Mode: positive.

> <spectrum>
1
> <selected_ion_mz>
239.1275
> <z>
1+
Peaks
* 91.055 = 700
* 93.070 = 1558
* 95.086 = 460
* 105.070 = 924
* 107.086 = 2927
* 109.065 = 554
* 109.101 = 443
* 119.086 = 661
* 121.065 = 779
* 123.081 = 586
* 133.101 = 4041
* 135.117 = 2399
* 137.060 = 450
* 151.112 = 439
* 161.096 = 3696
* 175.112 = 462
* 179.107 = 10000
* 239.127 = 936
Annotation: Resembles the [M+H]+ spectrum of Loliolide (CC1(C)CC(O)CC2(C)OC(=O)C=C12, m/z 197.1172); the precursor differs by +C2H2O. Formula C13H18O4, [M+H]+. Most simply an acetyl group added, position undetermined. The formula is firmer than the structure. It comes off at 428 s.
Peaks:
- 91.055 = C7H7+
- 93.070 = C7H9+
- 95.086 = C7H11+
- 105.070 = C8H9+
- 107.086 = C8H11+
- 109.065 = C7H9O+
- 109.101 = C8H13+
- 119.086 = C9H11+
- 121.065 = C8H9O+
- 135.117 = C10H15+
- 137.060 = C8H9O2+
- 151.112 = C10H15O+ loss of C3H4O3
- 161.096 = C11H13O+ loss of C2H6O3
- 175.112 = C12H15O+ loss of CH2O2 + H2O
- 179.107 = C11H15O2+ loss of C2H4O2
- 239.127 = C13H19O4+ precursor

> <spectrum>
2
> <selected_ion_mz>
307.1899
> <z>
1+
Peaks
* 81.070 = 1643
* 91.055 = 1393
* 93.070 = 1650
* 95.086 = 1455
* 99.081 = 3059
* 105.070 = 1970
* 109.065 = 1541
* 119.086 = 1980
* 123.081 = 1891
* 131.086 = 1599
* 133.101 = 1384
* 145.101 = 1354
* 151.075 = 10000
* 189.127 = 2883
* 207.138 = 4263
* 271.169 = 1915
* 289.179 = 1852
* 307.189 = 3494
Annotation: Level 3: related to the [M+H-H2O]+ ion of FA 18:4+1O, CCC=CCC1C(=O)C=CC1CCCCCCCC(=O)O, with +O2 (+31.9898 Da). That gives C18H27O4+. The link is tentative. It comes off at 426 s.
Peaks:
- 81.070 = C6H9+
- 91.055 = C7H7+
- 93.070 = C7H9+
- 95.086 = C7H11+
- 105.070 = C8H9+
- 109.065 = C7H9O+
- 119.086 = C9H11+
- 151.075 = C9H11O2+
- 207.138 = C13H19O2+
- 271.169 = C18H23O2+ loss of 2 H2O
- 307.189 = C18H27O4+ precursor

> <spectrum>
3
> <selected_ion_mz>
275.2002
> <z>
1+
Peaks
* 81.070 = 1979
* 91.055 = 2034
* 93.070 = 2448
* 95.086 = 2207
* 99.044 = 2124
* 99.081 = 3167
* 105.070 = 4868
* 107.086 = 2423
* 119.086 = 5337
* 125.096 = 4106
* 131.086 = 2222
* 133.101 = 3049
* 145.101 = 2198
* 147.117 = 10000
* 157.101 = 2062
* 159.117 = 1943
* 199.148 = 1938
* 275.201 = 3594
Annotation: Ion formula C18H27O2+; adduct and structure open. Class: Fatty Acyls. It comes off at 425 s.
Peaks:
- 81.070 = C6H9+
- 91.055 = C7H7+
- 93.070 = C7H9+
- 95.086 = C7H11+
- 99.044 = C5H7O2+
- 99.081 = C6H11O+
- 105.070 = C8H9+
- 107.086 = C8H11+
- 119.086 = C9H11+
- 125.096 = C8H13O+
- 147.117 = C11H15+
- 157.101 = C12H13+
- 159.117 = C12H15+
- 199.148 = C15H19+ loss of C3H8O2
- 275.201 = C18H27O2+ precursor

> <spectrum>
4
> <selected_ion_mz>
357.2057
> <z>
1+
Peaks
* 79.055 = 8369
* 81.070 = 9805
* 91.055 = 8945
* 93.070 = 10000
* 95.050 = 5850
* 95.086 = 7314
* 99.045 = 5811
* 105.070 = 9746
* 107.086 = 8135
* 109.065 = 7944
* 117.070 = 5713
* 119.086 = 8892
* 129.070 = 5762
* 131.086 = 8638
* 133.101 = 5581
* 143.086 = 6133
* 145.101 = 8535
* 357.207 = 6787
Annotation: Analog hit: Etonogestrel | C#CC1(O)CCC2C3CC=C4CC(=O)CCC4C3C(=C)CC21CC | [M+H]+ | delta +31.9898 | +O2. So [M+H]+ of C22H28O4. Probably two more oxygens; the site is not known. Treat the relationship as a lead only. It comes off at 426 s.
Peaks:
- 79.055 = C6H7+
- 81.070 = C6H9+
- 91.055 = C7H7+
- 93.070 = C7H9+
- 95.086 = C7H11+
- 99.045 = C5H7O2+
- 105.070 = C8H9+
- 107.086 = C8H11+
- 109.065 = C7H9O+
- 117.070 = C9H9+
- 119.086 = C9H11+
- 129.070 = C10H9+
- 143.086 = C11H11+
- 357.207 = C22H29O4+ precursor

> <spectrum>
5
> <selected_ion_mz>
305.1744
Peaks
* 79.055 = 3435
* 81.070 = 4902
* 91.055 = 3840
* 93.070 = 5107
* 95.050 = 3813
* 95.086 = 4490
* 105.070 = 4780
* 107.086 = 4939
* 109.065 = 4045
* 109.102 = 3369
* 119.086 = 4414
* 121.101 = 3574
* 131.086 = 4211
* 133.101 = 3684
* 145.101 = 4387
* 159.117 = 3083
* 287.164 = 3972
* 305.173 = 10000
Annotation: No confident match or formula. It comes off at 427 s.

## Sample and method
Source given for the study: environmental samples
Acquired on: Q Exactive
This injection: method: positive mode; material: seawater dissolved organic matter; setting: sea foam; extract: PPL solid-phase extraction
Study: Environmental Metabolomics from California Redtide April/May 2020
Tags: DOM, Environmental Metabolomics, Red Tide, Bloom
